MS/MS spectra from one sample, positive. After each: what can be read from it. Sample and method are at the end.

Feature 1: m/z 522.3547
• 184.0739   100 "C5H15NO4P+"
• 185.0766   10
• 274.0219   4
• 303.1900   4
• 303.2683   5
• 339.2873   14
• 340.2886   4
• 343.2688   5
• 375.2311   5
• 417.2919   8
• 418.2947   4 "C25H40NO4+ (CH13O3P lost)"
• 433.2928   81
• 434.3099   7
• 435.2982   15
• 500.3250   5
• 504.3494   7
• 519.3337   5
• 522.3502   8 "precursor"
Ion formula C26H53NO7P+; adduct and structure open. Estimated probability 0.98. It comes off at 401 s.

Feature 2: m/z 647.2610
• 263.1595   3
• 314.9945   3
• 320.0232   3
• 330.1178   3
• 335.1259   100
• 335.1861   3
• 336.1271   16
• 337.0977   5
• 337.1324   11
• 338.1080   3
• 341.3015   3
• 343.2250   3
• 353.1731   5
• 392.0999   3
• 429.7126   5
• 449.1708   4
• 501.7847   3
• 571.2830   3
Ion formula C38H40NaO8+; adduct and structure open. Estimated probability 0.96. It comes off at 417 s.

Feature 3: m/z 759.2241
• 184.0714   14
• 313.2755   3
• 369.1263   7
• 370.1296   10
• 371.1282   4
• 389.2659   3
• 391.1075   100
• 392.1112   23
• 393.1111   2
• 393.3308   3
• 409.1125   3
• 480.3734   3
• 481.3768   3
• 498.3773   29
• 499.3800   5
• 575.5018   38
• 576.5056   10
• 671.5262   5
Likely formula C21H21O4P ([2M+Na]+, ion C42H42NaO8P2+). Another ion of the same compound would help confirm this. Estimated probability 0.90. It comes off at 446 s.

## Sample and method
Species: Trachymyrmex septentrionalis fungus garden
Mass spectrometer: maXis
Study design: Fungus garden samples from the ant Trachymyrmex septentrionalis were collected at several sites and extracted for untargeted LC-MS/MS. The data serve as a test set for the Network Annotation Propagation tool, with no experimental comparison.
This injection: extract: dichloromethane/methanol; material: fungus garden; method: C18 reversed phase, ESI, maXis Q-TOF
Title: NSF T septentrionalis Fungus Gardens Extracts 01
